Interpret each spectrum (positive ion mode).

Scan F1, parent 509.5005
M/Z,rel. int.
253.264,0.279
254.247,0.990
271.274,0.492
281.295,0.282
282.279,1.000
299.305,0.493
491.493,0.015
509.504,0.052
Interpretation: Likely formula C32H64N2O2 ([M+H]+, ion C32H65N2O2+). Class: Fatty Acyls. Retention time: 3258 s.
Peak assignments: m/z 253.264 C16H33N2+; m/z 254.247 C16H32NO+; m/z 271.274 C16H35N2O+; m/z 281.295 C18H37N2+; m/z 282.279 C18H36NO+; m/z 299.305 C18H39N2O+; m/z 509.504 precursor
Possible structures for C32H64N2O2 [M+H]+ (probability): N-[2-(tetradecanoylamino)ethyl]hexadecanamide, CCCCCCCCCCCCCCCC(=O)NCCNC(=O)CCCCCCCCCCCCC 0.50; other 0.50

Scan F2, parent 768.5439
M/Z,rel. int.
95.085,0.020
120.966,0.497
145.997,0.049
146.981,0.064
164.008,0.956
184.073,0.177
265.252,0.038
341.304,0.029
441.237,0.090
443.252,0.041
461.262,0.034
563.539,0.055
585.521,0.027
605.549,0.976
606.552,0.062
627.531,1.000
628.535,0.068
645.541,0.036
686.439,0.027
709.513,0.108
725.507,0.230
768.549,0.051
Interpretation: The ion is C41H80NNaO8P+. Class: Glycerophospholipids. Retention time: 3545 s.
Peak assignments: m/z 145.997 C2H6NNaO3P+; m/z 146.981 C2H5NaO4P+; m/z 164.008 C2H8NNaO4P+; m/z 441.237 C21H39NaO6P+; m/z 443.252 C21H41NaO6P+; m/z 563.539 C37H71O3+; m/z 605.549 C39H73O4+ (C2H7NNaO4P lost); m/z 627.531 C39H72NaO4+ (C2H8NO4P lost); m/z 725.507 C39H75NaO8P+ (C2H5N lost); m/z 768.549 precursor

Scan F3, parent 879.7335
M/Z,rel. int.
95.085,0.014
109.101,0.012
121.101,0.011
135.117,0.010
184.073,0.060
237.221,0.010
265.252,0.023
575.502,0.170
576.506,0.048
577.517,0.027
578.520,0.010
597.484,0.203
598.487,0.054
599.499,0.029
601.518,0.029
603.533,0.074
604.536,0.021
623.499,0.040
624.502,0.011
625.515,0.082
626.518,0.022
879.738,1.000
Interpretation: Likely formula C55H100O6 ([M+Na]+, ion C55H100NaO6+). Class: Glycerolipids. Retention time: 4240 s.
Peak assignments: m/z 95.085 C7H11+; m/z 109.101 C8H13+; m/z 121.101 C9H13+; m/z 135.117 C10H15+; m/z 184.073 C9H12O4+•; m/z 237.221 C16H29O+; m/z 265.252 C18H33O+; m/z 575.502 C37H67O4+; m/z 623.499 C39H68NaO4+; m/z 879.738 precursor

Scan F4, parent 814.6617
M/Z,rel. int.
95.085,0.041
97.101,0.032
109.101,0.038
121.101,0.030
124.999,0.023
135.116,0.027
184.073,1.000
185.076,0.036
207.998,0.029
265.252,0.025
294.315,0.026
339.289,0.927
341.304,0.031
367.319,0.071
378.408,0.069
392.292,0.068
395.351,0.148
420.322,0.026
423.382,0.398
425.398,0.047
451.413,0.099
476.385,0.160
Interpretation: The ion is C47H93NO7P+. Class: Glycerophospholipids. Retention time: 4036 s.
Peak assignments: m/z 95.085 C7H11+; m/z 184.073 C5H15NO4P+; m/z 339.289 C21H39O3+; m/z 367.319 C23H43O3+; m/z 378.408 C26H52N+; m/z 392.292 C20H43NO4P+; m/z 395.351 C25H47O3+; m/z 423.382 C27H51O3+; m/z 425.398 C27H53O3+; m/z 451.413 C29H55O3+; m/z 476.385 C26H55NO4P+

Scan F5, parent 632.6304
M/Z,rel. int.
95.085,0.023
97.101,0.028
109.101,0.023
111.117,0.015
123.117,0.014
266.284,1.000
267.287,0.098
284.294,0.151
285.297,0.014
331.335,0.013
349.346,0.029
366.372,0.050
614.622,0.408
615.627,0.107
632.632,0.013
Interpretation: The ion is C42H82NO2+. Retention time: 3849 s.
Peak assignments: m/z 266.284 C18H36N+; m/z 284.294 C18H38NO+; m/z 366.372 C24H48NO+; m/z 614.622 C42H80NO+ (H2O lost); m/z 632.632 precursor

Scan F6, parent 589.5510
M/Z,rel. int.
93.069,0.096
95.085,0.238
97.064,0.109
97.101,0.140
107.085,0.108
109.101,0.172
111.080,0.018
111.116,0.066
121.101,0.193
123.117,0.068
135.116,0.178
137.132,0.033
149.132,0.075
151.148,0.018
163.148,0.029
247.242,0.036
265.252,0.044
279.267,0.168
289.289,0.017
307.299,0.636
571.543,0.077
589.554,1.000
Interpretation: The ion is C39H73O3+. Retention time: 3636 s.
Peak assignments: m/z 93.069 C7H9+; m/z 95.085 C7H11+; m/z 97.064 C6H9O+; m/z 97.101 C7H13+; m/z 107.085 C8H11+; m/z 109.101 C8H13+; m/z 111.116 C8H15+; m/z 121.101 C9H13+; m/z 123.117 C9H15+; m/z 135.116 C10H15+; m/z 137.132 C10H17+; m/z 149.132 C11H17+; m/z 163.148 C12H19+; m/z 247.242 C18H31+; m/z 265.252 C18H33O+; m/z 279.267 C19H35O+; m/z 307.299 C21H39O+; m/z 571.543 C39H71O2+ (H2O lost); m/z 589.554 precursor

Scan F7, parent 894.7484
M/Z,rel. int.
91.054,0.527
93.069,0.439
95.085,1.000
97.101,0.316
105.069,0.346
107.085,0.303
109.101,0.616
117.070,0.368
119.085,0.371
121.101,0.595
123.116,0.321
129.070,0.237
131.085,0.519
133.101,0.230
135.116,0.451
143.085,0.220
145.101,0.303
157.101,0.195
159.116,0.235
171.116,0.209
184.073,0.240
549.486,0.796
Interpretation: Likely formula C57H96O6 ([M+NH4]+, ion C57H100NO6+). Class: Glycerolipids. Retention time: 4166 s.
Peak assignments: m/z 91.054 C7H7+; m/z 93.069 C7H9+; m/z 95.085 C7H11+; m/z 97.101 C7H13+; m/z 105.069 C8H9+; m/z 107.085 C8H11+; m/z 109.101 C8H13+; m/z 117.070 C9H9+; m/z 119.085 C9H11+; m/z 121.101 C9H13+; m/z 123.116 C9H15+; m/z 129.070 C10H9+; m/z 131.085 C10H11+; m/z 133.101 C10H13+; m/z 135.116 C10H15+; m/z 143.085 C11H11+; m/z 145.101 C11H13+; m/z 157.101 C12H13+; m/z 159.116 C12H15+; m/z 171.116 C13H15+; m/z 184.073 C9H12O4+•; m/z 549.486 C35H65O4+

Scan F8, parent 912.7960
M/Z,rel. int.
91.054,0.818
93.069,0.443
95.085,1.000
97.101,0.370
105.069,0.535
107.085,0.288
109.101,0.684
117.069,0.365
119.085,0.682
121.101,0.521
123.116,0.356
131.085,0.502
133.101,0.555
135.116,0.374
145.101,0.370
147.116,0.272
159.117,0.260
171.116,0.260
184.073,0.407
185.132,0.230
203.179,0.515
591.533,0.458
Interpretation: [M+NH4]+ of C58H102O6. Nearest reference: TG 55:5; the fit is partial. Only the total of carbons and double bonds is known. (triacylglycerol). Retention time: 4263 s.
Peak assignments: m/z 91.054 C7H7+; m/z 93.069 C7H9+; m/z 95.085 C7H11+; m/z 97.101 C7H13+; m/z 105.069 C8H9+; m/z 107.085 C8H11+; m/z 109.101 C8H13+; m/z 117.069 C9H9+; m/z 119.085 C9H11+; m/z 121.101 C9H13+; m/z 123.116 C9H15+; m/z 131.085 C10H11+; m/z 133.101 C10H13+; m/z 135.116 C10H15+; m/z 145.101 C11H13+; m/z 147.116 C11H15+; m/z 159.117 C12H15+; m/z 203.179 C15H23+

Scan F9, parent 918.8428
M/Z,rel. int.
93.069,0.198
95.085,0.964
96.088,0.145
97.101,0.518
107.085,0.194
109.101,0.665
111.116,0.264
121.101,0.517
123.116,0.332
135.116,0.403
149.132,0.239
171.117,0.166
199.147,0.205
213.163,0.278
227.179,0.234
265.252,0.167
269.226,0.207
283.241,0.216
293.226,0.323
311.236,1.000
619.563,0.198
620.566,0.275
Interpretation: Likely formula C58H108O6 ([M+NH4]+, ion C58H112NO6+). Class: Glycerolipids. Retention time: 4335 s.
Peak assignments: m/z 93.069 C7H9+; m/z 95.085 C7H11+; m/z 97.101 C7H13+; m/z 107.085 C8H11+; m/z 109.101 C8H13+; m/z 111.116 C8H15+; m/z 121.101 C9H13+; m/z 123.116 C9H15+; m/z 135.116 C10H15+; m/z 149.132 C11H17+; m/z 171.117 C13H15+; m/z 199.147 C15H19+; m/z 213.163 C16H21+; m/z 227.179 C17H23+; m/z 265.252 C18H33O+; m/z 269.226 C20H29+; m/z 283.241 C21H31+; m/z 293.226 C22H29+; m/z 311.236 C22H31O+; m/z 619.563 C40H75O4+

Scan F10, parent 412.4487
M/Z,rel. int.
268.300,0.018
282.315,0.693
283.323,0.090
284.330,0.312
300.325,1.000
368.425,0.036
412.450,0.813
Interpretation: Likely formula C27H58NO ([M]+, ion C27H58NO+). Class: Organonitrogen compounds. Retention time: 4016 s.
Peak assignments: m/z 282.315 C19H40N+ (C8H18O lost); m/z 284.330 C19H42N+ (C8H16O lost); m/z 300.325 C19H42NO+ (C8H16 lost); m/z 412.450 precursor

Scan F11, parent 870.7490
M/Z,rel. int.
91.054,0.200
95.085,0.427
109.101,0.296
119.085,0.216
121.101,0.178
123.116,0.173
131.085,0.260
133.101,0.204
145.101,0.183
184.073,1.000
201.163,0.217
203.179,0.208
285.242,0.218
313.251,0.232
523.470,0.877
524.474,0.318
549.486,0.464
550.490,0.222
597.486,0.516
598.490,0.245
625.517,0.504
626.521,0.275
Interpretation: triacylglycerol; TG 52:5; C55H96O6; [M+NH4]+. Only the total of carbons and double bonds is known. Retention time: 4180 s.
Peak assignments: m/z 91.054 C7H7+; m/z 95.085 C7H11+; m/z 109.101 C8H13+; m/z 119.085 C9H11+; m/z 121.101 C9H13+; m/z 123.116 C9H15+; m/z 131.085 C10H11+; m/z 133.101 C10H13+; m/z 145.101 C11H13+; m/z 201.163 C15H21+; m/z 203.179 C15H23+; m/z 285.242 C17H33O3+; m/z 313.251 C22H33O+; m/z 523.470 C33H63O4+; m/z 549.486 C35H65O4+; m/z 597.486 C39H65O4+; m/z 625.517 C41H69O4+

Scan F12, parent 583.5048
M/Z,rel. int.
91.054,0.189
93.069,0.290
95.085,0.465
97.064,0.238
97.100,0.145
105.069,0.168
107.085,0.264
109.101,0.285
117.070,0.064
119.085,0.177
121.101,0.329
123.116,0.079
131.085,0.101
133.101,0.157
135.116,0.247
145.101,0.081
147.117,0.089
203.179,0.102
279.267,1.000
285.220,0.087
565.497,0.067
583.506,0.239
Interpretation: Ion formula probably C39H67O3+. Retention time: 3330 s.
Peak assignments: m/z 91.054 C7H7+; m/z 93.069 C7H9+; m/z 95.085 C7H11+; m/z 97.064 C6H9O+; m/z 97.100 C7H13+; m/z 105.069 C8H9+; m/z 107.085 C8H11+; m/z 109.101 C8H13+; m/z 117.070 C9H9+; m/z 119.085 C9H11+; m/z 121.101 C9H13+; m/z 123.116 C9H15+; m/z 131.085 C10H11+; m/z 133.101 C10H13+; m/z 135.116 C10H15+; m/z 145.101 C11H13+; m/z 147.117 C11H15+; m/z 203.179 C15H23+; m/z 279.267 C19H35O+; m/z 285.220 C20H29O+; m/z 565.497 C39H65O2+ (H2O lost); m/z 583.506 precursor

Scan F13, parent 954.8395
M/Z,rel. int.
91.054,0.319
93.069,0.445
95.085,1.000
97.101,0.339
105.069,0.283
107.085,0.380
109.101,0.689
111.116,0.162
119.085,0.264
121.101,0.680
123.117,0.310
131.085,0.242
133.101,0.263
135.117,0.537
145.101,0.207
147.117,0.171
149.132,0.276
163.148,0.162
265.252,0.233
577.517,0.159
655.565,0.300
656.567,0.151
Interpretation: triacylglycerol; TG 58:5; C61H108O6; [M+NH4]+. Retention time: 4300 s.
Peak assignments: m/z 91.054 C7H7+; m/z 93.069 C7H9+; m/z 95.085 C7H11+; m/z 97.101 C7H13+; m/z 105.069 C8H9+; m/z 107.085 C8H11+; m/z 109.101 C8H13+; m/z 111.116 C8H15+; m/z 119.085 C9H11+; m/z 121.101 C9H13+; m/z 123.117 C9H15+; m/z 131.085 C10H11+; m/z 133.101 C10H13+; m/z 135.117 C10H15+; m/z 145.101 C11H13+; m/z 147.117 C11H15+; m/z 149.132 C11H17+; m/z 163.148 C12H19+; m/z 265.252 C18H33O+; m/z 577.517 C37H69O4+; m/z 655.565 C43H75O4+

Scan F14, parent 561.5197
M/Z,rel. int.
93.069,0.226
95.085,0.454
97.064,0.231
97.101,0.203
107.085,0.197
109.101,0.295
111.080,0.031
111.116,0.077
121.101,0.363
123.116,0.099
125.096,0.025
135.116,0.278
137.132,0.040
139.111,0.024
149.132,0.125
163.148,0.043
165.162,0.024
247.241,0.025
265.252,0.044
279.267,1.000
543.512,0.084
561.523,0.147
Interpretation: Ion formula probably C37H69O3+. Retention time: 3468 s.
Peak assignments: m/z 93.069 C7H9+; m/z 95.085 C7H11+; m/z 97.064 C6H9O+; m/z 97.101 C7H13+; m/z 107.085 C8H11+; m/z 109.101 C8H13+; m/z 111.116 C8H15+; m/z 121.101 C9H13+; m/z 123.116 C9H15+; m/z 135.116 C10H15+; m/z 137.132 C10H17+; m/z 149.132 C11H17+; m/z 163.148 C12H19+; m/z 265.252 C18H33O+; m/z 279.267 C19H35O+; m/z 543.512 C37H67O2+ (H2O lost); m/z 561.523 precursor

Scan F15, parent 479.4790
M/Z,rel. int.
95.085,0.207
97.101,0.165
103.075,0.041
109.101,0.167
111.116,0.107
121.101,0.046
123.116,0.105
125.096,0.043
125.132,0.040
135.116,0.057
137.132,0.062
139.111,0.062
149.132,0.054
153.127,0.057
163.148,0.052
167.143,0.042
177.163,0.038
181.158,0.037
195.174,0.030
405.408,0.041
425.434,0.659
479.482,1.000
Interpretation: Ion formula probably C32H63O2+. Retention time: 3838 s.
Peak assignments: m/z 95.085 C7H11+; m/z 97.101 C7H13+; m/z 103.075 C5H11O2+; m/z 109.101 C8H13+; m/z 111.116 C8H15+; m/z 121.101 C9H13+; m/z 123.116 C9H15+; m/z 125.096 C8H13O+; m/z 125.132 C9H17+; m/z 135.116 C10H15+; m/z 137.132 C10H17+; m/z 139.111 C9H15O+; m/z 149.132 C11H17+; m/z 153.127 C10H17O+; m/z 163.148 C12H19+; m/z 167.143 C11H19O+; m/z 177.163 C13H21+; m/z 181.158 C12H21O+; m/z 195.174 C13H23O+; m/z 405.408 C28H53O+ (C4H10O lost); m/z 425.434 C28H57O2+ (C4H6 lost); m/z 479.482 precursor

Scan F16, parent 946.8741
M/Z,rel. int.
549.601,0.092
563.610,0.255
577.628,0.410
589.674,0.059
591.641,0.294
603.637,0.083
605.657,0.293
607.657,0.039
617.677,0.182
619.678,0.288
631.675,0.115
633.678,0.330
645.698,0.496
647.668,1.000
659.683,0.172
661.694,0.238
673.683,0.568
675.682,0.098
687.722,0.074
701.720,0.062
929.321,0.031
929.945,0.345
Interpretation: The ion is C60H116NO6+. Class: Glycerolipids. Retention time: 4377 s.
Peak assignments: m/z 563.610 C39H79O+; m/z 577.628 C40H81O+; m/z 591.641 C41H83O+; m/z 605.657 C42H85O+; m/z 631.675 C44H87O+; m/z 647.668 C44H87O2+; m/z 673.683 C46H89O2+

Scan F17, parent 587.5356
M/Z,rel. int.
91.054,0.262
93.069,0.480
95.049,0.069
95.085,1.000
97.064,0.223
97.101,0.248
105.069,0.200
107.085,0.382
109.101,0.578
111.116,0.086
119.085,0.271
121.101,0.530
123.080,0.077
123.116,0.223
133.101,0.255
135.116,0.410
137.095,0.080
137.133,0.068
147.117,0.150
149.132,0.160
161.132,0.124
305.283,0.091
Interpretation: Ion formula probably C39H71O3+. Retention time: 3485 s.
Peak assignments: m/z 91.054 C7H7+; m/z 93.069 C7H9+; m/z 95.049 C6H7O+; m/z 95.085 C7H11+; m/z 97.064 C6H9O+; m/z 97.101 C7H13+; m/z 105.069 C8H9+; m/z 107.085 C8H11+; m/z 109.101 C8H13+; m/z 111.116 C8H15+; m/z 119.085 C9H11+; m/z 121.101 C9H13+; m/z 123.080 C8H11O+; m/z 123.116 C9H15+; m/z 133.101 C10H13+; m/z 135.116 C10H15+; m/z 137.095 C9H13O+; m/z 137.133 C10H17+; m/z 147.117 C11H15+; m/z 149.132 C11H17+; m/z 161.132 C12H17+; m/z 305.283 C21H37O+

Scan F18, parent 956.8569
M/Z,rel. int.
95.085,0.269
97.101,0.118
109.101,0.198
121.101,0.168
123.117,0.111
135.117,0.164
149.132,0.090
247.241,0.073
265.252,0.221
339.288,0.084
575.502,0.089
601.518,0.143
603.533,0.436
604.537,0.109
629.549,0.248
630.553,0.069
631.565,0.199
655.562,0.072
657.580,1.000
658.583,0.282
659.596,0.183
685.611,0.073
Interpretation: triacylglycerol; TG 58:4; C61H110O6; [M+NH4]+. Retention time: 4327 s.
Peak assignments: m/z 95.085 C7H11+; m/z 97.101 C7H13+; m/z 109.101 C8H13+; m/z 121.101 C9H13+; m/z 123.117 C9H15+; m/z 135.117 C10H15+; m/z 149.132 C11H17+; m/z 247.241 C18H31+; m/z 265.252 C18H33O+; m/z 339.288 C21H39O3+; m/z 575.502 C37H67O4+; m/z 601.518 C39H69O4+; m/z 603.533 C39H71O4+; m/z 629.549 C41H73O4+; m/z 631.565 C41H75O4+; m/z 655.562 C43H75O4+; m/z 657.580 C43H77O4+; m/z 659.596 C43H79O4+; m/z 685.611 C45H81O4+

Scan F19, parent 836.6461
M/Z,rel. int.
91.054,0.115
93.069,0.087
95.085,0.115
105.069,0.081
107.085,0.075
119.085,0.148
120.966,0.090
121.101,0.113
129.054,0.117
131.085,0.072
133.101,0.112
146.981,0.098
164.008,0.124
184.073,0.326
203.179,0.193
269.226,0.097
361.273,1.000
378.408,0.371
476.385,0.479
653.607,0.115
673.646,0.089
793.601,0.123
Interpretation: The ion is C49H91NO7P+. Class: Glycerophospholipids. Retention time: 3936 s.
Peak assignments: m/z 91.054 C7H7+; m/z 93.069 C7H9+; m/z 95.085 C7H11+; m/z 105.069 C8H9+; m/z 107.085 C8H11+; m/z 119.085 C9H11+; m/z 121.101 C9H13+; m/z 129.054 C6H9O3+; m/z 131.085 C10H11+; m/z 133.101 C10H13+; m/z 184.073 C5H15NO4P+; m/z 203.179 C15H23+; m/z 269.226 C20H29+; m/z 361.273 C23H37O3+; m/z 378.408 C26H52N+; m/z 476.385 C26H55NO4P+; m/z 673.646 C45H85O3+ (C4H6NO4P lost)

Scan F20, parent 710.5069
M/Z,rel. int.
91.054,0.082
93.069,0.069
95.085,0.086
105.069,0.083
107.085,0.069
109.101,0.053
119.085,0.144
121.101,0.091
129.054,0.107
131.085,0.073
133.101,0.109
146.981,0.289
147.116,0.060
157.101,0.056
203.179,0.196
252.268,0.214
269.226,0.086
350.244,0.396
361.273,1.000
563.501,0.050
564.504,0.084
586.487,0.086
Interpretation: The ion is C40H73NO7P+. Class: Glycerophospholipids. Retention time: 3235 s.
Peak assignments: m/z 91.054 C7H7+; m/z 93.069 C7H9+; m/z 95.085 C7H11+; m/z 105.069 C8H9+; m/z 107.085 C8H11+; m/z 109.101 C8H13+; m/z 119.085 C9H11+; m/z 121.101 C9H13+; m/z 129.054 C6H9O3+; m/z 131.085 C10H11+; m/z 133.101 C10H13+; m/z 147.116 C11H15+; m/z 157.101 C12H13+; m/z 203.179 C15H23+; m/z 252.268 C17H34N+; m/z 269.226 C20H29+; m/z 350.244 C17H37NO4P+; m/z 361.273 C23H37O3+; m/z 563.501 C36H67O4+ (C4H6NO3P lost)

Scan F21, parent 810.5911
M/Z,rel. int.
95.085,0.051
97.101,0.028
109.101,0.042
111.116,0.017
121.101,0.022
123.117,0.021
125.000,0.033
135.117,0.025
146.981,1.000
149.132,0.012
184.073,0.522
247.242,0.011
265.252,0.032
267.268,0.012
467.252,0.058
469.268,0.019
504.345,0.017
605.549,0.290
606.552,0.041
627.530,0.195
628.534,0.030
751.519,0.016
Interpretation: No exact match. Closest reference: PC 34:1 ([M+Na]+ 782.5670), shifted by +28.0313 (+C2H4). 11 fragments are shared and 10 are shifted. So [M+Na]+ of C44H86NO8P. Probably C2H4 more (chain two carbons longer, or two methyls); the site is not known. The formula is firmer than the structure. Retention time: 3571 s.
Peak assignments: m/z 95.085 C7H11+; m/z 97.101 C7H13+; m/z 109.101 C8H13+; m/z 111.116 C8H15+; m/z 121.101 C9H13+; m/z 123.117 C9H15+; m/z 135.117 C10H15+; m/z 146.981 C2H5NaO4P+; m/z 149.132 C11H17+; m/z 247.242 C18H31+; m/z 265.252 C18H33O+; m/z 467.252 C23H41NaO6P+; m/z 751.519 C41H77NaO8P+ (C3H9N lost)

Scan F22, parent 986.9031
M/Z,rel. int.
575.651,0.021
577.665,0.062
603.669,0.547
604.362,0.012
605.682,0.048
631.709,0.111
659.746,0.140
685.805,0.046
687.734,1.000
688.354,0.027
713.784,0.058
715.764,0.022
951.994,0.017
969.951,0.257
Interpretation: The ion is C63H120NO6+. Class: Glycerolipids. Retention time: 4387 s.
Peak assignments: m/z 577.665 C41H85+; m/z 631.709 C45H91+; m/z 687.734 C48H95O+

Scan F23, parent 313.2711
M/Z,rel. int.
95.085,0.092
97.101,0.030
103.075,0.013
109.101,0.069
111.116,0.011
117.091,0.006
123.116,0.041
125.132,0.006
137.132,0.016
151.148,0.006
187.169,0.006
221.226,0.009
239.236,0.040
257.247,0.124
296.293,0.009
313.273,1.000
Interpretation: The ion is C19H37O3+. Class: Glycerolipids. Retention time: 3673 s.
Peak assignments: m/z 95.085 C7H11+; m/z 97.101 C7H13+; m/z 103.075 C5H11O2+; m/z 109.101 C8H13+; m/z 111.116 C8H15+; m/z 117.091 C6H13O2+ (C13H24O lost); m/z 123.116 C9H15+ (C10H22O3 lost); m/z 125.132 C9H17+ (C10H20O3 lost); m/z 137.132 C10H17+ (C9H20O3 lost); m/z 151.148 C11H19+ (C8H18O3 lost); m/z 187.169 C11H23O2+ (C8H14O lost); m/z 221.226 C16H29+ (C3H8O3 lost); m/z 239.236 C16H31O+ (C3H6O2 lost); m/z 257.247 C16H33O2+ (C3H4O lost); m/z 313.273 precursor

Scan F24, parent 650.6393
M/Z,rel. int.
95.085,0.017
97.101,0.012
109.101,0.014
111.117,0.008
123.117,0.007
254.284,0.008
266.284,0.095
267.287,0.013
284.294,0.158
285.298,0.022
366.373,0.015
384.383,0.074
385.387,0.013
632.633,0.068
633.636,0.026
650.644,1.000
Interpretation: The ion is C42H84NO3+. Class: Sphingolipids. Retention time: 3818 s.
Peak assignments: m/z 95.085 C7H11+; m/z 97.101 C7H13+; m/z 109.101 C8H13+; m/z 111.117 C8H15+; m/z 123.117 C9H15+; m/z 254.284 C17H36N+; m/z 266.284 C18H36N+; m/z 284.294 C18H38NO+; m/z 366.373 C24H48NO+; m/z 384.383 C24H50NO2+; m/z 632.633 C42H82NO2+ (H2O lost); m/z 650.644 precursor

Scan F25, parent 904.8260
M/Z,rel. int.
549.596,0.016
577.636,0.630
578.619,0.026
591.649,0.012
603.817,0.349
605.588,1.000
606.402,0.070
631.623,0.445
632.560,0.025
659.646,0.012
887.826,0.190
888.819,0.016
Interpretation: The ion is C57H110NO6+. Retention time: 4311 s.
Peak assignments: m/z 605.588 C40H77O3+; m/z 887.826 C57H109NO5+•

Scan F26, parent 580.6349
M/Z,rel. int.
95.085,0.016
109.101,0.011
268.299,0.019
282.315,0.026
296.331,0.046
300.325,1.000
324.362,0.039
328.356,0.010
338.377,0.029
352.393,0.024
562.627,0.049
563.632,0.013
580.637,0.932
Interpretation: Likely formula C39H81NO ([M+H]+, ion C39H82NO+). Class: Organonitrogen compounds. Retention time: 4397 s.
Peak assignments: m/z 296.331 C20H42N+; m/z 300.325 C19H42NO+; m/z 562.627 C39H80N+ (H2O lost); m/z 580.637 precursor

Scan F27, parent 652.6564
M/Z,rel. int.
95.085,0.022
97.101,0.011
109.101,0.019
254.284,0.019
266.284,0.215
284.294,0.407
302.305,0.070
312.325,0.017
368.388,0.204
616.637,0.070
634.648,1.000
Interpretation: Likely formula C42H85NO3 ([M+H]+, ion C42H86NO3+). Class: Sphingolipids. Retention time: 3850 s.
Peak assignments: m/z 266.284 C18H36N+; m/z 284.294 C18H38NO+; m/z 302.305 C18H40NO2+; m/z 368.388 C24H50NO+; m/z 616.637 C42H82NO+ (2 H2O lost); m/z 634.648 C42H84NO2+ (H2O lost)

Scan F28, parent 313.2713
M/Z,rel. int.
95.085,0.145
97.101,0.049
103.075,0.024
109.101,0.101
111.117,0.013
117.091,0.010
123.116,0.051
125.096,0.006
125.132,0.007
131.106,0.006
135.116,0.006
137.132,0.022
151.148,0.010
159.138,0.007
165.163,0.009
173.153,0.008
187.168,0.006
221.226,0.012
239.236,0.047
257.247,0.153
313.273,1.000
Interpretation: The ion is C19H37O3+. Class: Glycerolipids. Retention time: 3923 s.
Peak assignments: m/z 95.085 C7H11+; m/z 97.101 C7H13+; m/z 103.075 C5H11O2+; m/z 109.101 C8H13+; m/z 111.117 C8H15+; m/z 117.091 C6H13O2+ (C13H24O lost); m/z 123.116 C9H15+ (C10H22O3 lost); m/z 125.132 C9H17+ (C10H20O3 lost); m/z 137.132 C10H17+ (C9H20O3 lost); m/z 151.148 C11H19+ (C8H18O3 lost); m/z 159.138 C9H19O2+ (C10H18O lost); m/z 165.163 C12H21+ (C7H16O3 lost); m/z 173.153 C10H21O2+ (C9H16O lost); m/z 221.226 C16H29+ (C3H8O3 lost); m/z 239.236 C16H31O+ (C3H6O2 lost); m/z 257.247 C16H33O2+ (C3H4O lost); m/z 313.273 precursor

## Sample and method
Organism or sample type: Homo sapiens
Mass spectrometer: LTQ Orbitrap Velos
Method: lipidomics, positive mode
Material: Calu-3 2B4 cells
Time: 18 hours
Treatment: mock infection
Project: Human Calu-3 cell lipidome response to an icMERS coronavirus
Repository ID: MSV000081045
